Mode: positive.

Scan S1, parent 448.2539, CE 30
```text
(88.112,100) [C5H14N+]
(97.064,15) [C6H9O+]
(99.044,25) [C5H7O2+]
(105.092,13)
(179.034,13) [C9H7O4+]
(254.039,13)
(275.285,15)
(429.178,14)
```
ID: Ion formula C21H38NO9+; adduct and structure open. Another ion of the same compound would help confirm this. tR 0.6 min.

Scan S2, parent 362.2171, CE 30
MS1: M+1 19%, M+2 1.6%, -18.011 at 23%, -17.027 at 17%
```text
(55.054,18) [C4H7+]
(88.112,24)
(97.065,68) [C6H9O+]
(99.044,100) [C5H7O2+]
(101.060,41) [C5H9O2+]
(111.080,32) [C7H11O+]
(113.059,49) [C6H9O2+]
(115.075,30) [C6H11O2+]
(123.080,28) [C8H11O+]
(157.086,20) [C8H13O3+]
```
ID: Ion formula C17H32NO7+; adduct and structure open. tR 0.6 min.

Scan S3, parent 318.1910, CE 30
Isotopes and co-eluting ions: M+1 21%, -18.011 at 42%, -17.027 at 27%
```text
(88.112,50)
(97.065,81) [C6H9O+]
(99.044,100) [C5H7O2+]
(99.080,18) [C6H11O+]
(101.059,53) [C5H9O2+]
(109.065,18) [C7H9O+]
(113.059,48) [C6H9O2+]
(115.075,54) [C6H11O2+]
(123.080,31) [C8H11O+]
(157.086,42) [C8H13O3+]
```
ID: Ion formula C15H28NO6+; adduct and structure open. tR 0.6 min.

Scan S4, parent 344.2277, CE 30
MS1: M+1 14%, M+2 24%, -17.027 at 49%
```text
(88.112,11)
(89.060,100) [C4H9O2+]
(128.071,7)
(133.086,94) [C6H13O3+]
(177.112,24) [C8H17O4+]
(327.200,28) [C14H31O8+ (NH3 lost)]
```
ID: heptaethylene glycol, OCCOCCOCCOCCOCCOCCOCCO; C14H30O8, [M+NH4]+. No standard was run. Class: Organooxygen compounds. tR 0.6 min.
Chance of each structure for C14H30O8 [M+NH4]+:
  heptaethylene glycol, OCCOCCOCCOCCOCCOCCOCCO: 95%
  none of these: 5%

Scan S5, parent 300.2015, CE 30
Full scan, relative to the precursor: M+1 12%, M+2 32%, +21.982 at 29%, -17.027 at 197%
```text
(89.059,100) [C4H9O2+]
(123.117,4) [C9H15+]
(133.086,74) [C6H13O3+]
(136.062,9)
(177.112,19)
(195.123,4) [C8H19O5+]
(239.149,7)
(283.175,40) [C12H27O7+ (NH3 lost)]
```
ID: Hexaethylene glycol, OCCOCCOCCOCCOCCOCCO; C12H26O7, [M+NH4]+. No standard was run. Class: Organooxygen compounds. tR 0.6 min.
Chance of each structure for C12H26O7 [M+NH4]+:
  Hexaethylene glycol, OCCOCCOCCOCCOCCOCCO: 93%
  none of these: 7%

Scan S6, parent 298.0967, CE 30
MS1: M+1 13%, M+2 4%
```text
(136.062,100) [C5H6N5+ protonated adenine]
(145.032,5) [C6H9O2S+]
(298.097,7) [precursor]
```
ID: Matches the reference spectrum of 5'-methylthioadenosine. Formula C11H15N5O3S, ion [M+H]+, structure C1(O)C(CSC)OC(n2cnc3c(N)ncnc32)C1O. No standard was run, so an isomer is possible. Class: Nucleosides, nucleotides, and analogues > 5-deoxyribonucleosides. tR 0.6 min.

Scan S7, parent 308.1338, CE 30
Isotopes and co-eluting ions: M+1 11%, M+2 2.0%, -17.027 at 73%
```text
(99.044,7) [C5H7O2+]
(159.065,100) [C7H11O4+]
```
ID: Ion C12H22NO8+, likely [M+NH4]+ of C12H18O8; structure open. tR 0.6 min.
Chance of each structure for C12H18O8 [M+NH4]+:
  2,3-diacetyloxypropyl 2-acetyloxypropanoate, CC(=O)OCC(COC(=O)C(C)OC(C)=O)OC(C)=O: 11%
  2-(3-acetyloxypropanoyloxy)ethyl 3-acetyloxypropanoate, CC(=O)OCCC(=O)OCCOC(=O)CCOC(C)=O: 8%
  CC(=O)OCC(COC(C)=O)OC(=O)C(C)OC(C)=O (in silico): 3%
  5-(1,3-diacetyloxypropan-2-yloxy)-5-oxopentanoic acid, CC(=O)OCC(COC(C)=O)OC(=O)CCCC(=O)O: 3%
  none of these: 75%

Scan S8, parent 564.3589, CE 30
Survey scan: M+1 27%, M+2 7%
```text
(87.044,8) [C4H7O2+]
(88.112,9)
(89.059,100) [C4H9O2+]
(131.070,6) [C6H11O3+]
(133.086,79) [C6H13O3+]
(177.112,17) [C8H17O4+]
(209.058,5)
(485.356,14)
```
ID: dodecaethylene glycol, OCCOCCOCCOCCOCCOCCOCCOCCOCCOCCOCCOCCO; C24H50O13, [M+NH4]+. No standard was run. Class: Organooxygen compounds. tR 0.6 min.
Chance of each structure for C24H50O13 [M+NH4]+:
  dodecaethylene glycol, OCCOCCOCCOCCOCCOCCOCCOCCOCCOCCOCCOCCO: 95%
  none of these: 5%

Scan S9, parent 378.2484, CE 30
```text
(55.054,35) [C4H7+]
(57.033,64) [C3H5O+]
(85.065,38) [C5H9O+]
(88.112,32)
(97.065,74) [C6H9O+]
(99.044,100) [C5H7O2+]
(101.059,37) [C5H9O2+]
(113.060,100) [C6H9O2+]
(123.080,29) [C8H11O+]
(131.070,32) [C6H11O3+]
```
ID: Ion formula C18H36NO7+; adduct and structure open. tR 0.6 min.

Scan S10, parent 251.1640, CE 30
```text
(59.049,55) [C3H7O+]
(60.984,18)
(85.025,19)
(89.060,100)
(113.059,18) [C6H9O2+]
(121.065,28) [C8H9O+]
(123.080,34) [C8H11O+]
```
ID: Ion formula C15H23O3+; adduct and structure open. tR 0.6 min.

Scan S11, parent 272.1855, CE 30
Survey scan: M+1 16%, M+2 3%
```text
(58.065,55) [C3H8N+]
(84.081,3) [C5H10N+]
(115.039,3) [C5H7O3+]
(123.117,22) [C9H15+]
(140.143,9) [C9H18N+]
(272.185,100) [precursor]
```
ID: Ion formula C14H26NO4+; adduct and structure open. Class: Fatty Acyls. tR 0.7 min.

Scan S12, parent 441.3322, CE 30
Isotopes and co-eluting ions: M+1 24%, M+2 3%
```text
(58.065,3) [C3H8N+]
(102.091,51) [C5H12NO+]
(123.117,5) [C9H15+]
(128.107,2) [C7H14NO+]
(140.143,21) [C9H18N+]
(184.169,9) [C11H22NO+]
(258.168,4)
(301.212,2) [C15H29N2O4+]
(341.243,11) [C18H33N2O4+]
(441.332,100) [precursor]
```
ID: Ion C24H45N2O5+, likely [M+H]+ of C24H44N2O5; structure open. Class: Piperidines. tR 0.7 min.
Chance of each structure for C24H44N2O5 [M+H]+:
  CC1(C)CC(OC(=O)CCC(=O)OC2CC(C)(C)N(CCO)C(C)(C)C2)CC(C)(C)N1 (in silico): 12%
  none of these: 88%

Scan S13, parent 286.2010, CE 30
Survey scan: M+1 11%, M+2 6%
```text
(60.081,4) [C3H10N+]
(72.081,46) [C4H10N+]
(123.117,17) [C9H15+]
(147.114,2)
(154.159,3) [C10H20N+]
(257.027,2)
(286.202,100) [precursor]
```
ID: Ion formula C15H28NO4+; adduct and structure open. Class: Fatty Acyls. tR 0.7 min.

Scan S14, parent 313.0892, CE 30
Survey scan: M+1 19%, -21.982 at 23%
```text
(63.919,3)
(155.031,25) [C5H8NaO4+]
(159.065,28) [C7H11O4+]
(181.047,35) [C7H10NaO4+]
(313.089,100) [precursor]
```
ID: Ion C12H18NaO8+, likely [M+Na]+ of C12H18O8; structure open. tR 0.8 min.
Chance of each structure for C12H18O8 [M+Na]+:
  COC(=O)CCC(=O)OCCOC(=O)CCC(=O)OC: 17%
  2-(2-acetyloxypropanoyloxy)ethyl 2-acetyloxypropanoate, CC(=O)OC(C)C(=O)OCCOC(=O)C(C)OC(C)=O: 11%
  2,3-diacetyloxypropyl 2-acetyloxypropanoate, CC(=O)OCC(COC(=O)C(C)OC(C)=O)OC(C)=O: 10%
  2-(3-acetyloxypropanoyloxy)ethyl 3-acetyloxypropanoate, CC(=O)OCCC(=O)OCCOC(=O)CCOC(C)=O: 9%
  none of these: 53%

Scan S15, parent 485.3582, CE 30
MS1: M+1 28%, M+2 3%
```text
(53.929,5)
(102.091,44) [C5H12NO+]
(123.117,3) [C9H15+]
(128.107,3) [C7H14NO+]
(184.169,30) [C11H22NO+]
(302.196,13) [C15H28NO5+]
(385.270,7) [C20H37N2O5+]
(485.358,100) [precursor]
```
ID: Ion formula C26H49N2O6+; adduct and structure open. Class: Piperidines. tR 0.8 min.

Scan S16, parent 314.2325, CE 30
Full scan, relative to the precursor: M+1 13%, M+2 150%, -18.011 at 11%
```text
(58.065,68) [C3H8N+]
(84.081,7) [C5H10N+]
(101.023,3) [C4H5O3+]
(102.091,9) [C5H12NO+]
(123.117,23) [C9H15+]
(140.143,15) [C9H18N+]
(159.065,4) [C7H11O4+]
(214.142,4)
(216.123,37) [C10H18NO4+ (C7H14 lost)]
(314.232,100) [precursor]
```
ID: Ion formula C17H32NO4+; adduct and structure open. tR 0.8 min.

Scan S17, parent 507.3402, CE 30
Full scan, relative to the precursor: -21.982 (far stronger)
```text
(102.091,6) [C5H12NO+]
(108.907,4)
(109.947,5)
(142.924,5)
(184.169,100) [C11H22NO+]
(293.162,12)
(324.178,10) [C15H27NNaO5+]
(411.698,5)
(507.344,50) [precursor]
```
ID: Ion C26H48N2NaO6+, likely [M+Na]+ of C26H48N2O6; structure open. Another ion of the same compound would help confirm this. tR 0.8 min.

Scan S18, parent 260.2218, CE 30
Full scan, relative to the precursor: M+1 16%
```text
(59.049,10) [C3H7O+]
(86.096,7) [C5H12N+]
(88.075,22) [C4H10NO+]
(137.133,10) [C10H17+]
(154.159,49) [C10H20N+]
(155.142,11) [C10H19O+]
(172.169,8) [C10H22NO+ (C4H8O2 lost)]
(224.201,5) [C14H26NO+ (2 H2O lost)]
(242.212,18) [C14H28NO2+ (H2O lost)]
(260.222,100) [precursor]
```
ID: Ion C14H30NO3+, likely [M+H]+ of C14H29NO3; structure open. tR 0.8 min.

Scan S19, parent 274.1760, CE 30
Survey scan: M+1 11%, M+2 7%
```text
(88.039,5) [C3H6NO2+]
(114.091,9) [C6H12NO+]
(116.070,22) [C5H10NO2+]
(128.071,57) [C6H10NO2+]
(130.086,17) [C6H12NO2+]
(159.080,5) [C11H11O+]
(173.128,100) [C8H17N2O2+]
(185.130,8)
(242.150,6)
(274.174,74) [precursor]
```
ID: Best ion formula, uncertain: C12H24N3O4+. tR 0.8 min.

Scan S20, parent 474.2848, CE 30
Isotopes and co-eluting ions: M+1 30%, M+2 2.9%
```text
(59.060,21)
(60.081,80) [C3H10N+]
(119.085,100) [C9H11+]
(123.117,21) [C9H15+]
(135.080,26) [C9H11O+]
(159.065,7) [C7H11O4+]
(216.123,9) [C10H18NO4+]
(220.118,12) [C9H18NO5+]
(260.149,88) [C12H22NO5+]
(286.165,6) [C14H24NO5+]
```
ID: Best ion formula, uncertain: C27H40NO6+. tR 0.8 min.

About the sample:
Organism or sample type: Caenorhabditis elegans
Acquired on: Thermo Orbitrap ID-X Tribrid
Study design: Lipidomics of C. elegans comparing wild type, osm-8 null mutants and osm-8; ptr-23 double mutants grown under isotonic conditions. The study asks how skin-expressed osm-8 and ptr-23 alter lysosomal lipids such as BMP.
Sample metadata: material: whole worms (day 1 adults); time: day 1 adult; genotype: osm-8(dr170) ptr-23(dr180) double mutant; medium: NGM plates with OP50, 51 mM NaCl; method: positive mode lipidomics, C18
Dataset: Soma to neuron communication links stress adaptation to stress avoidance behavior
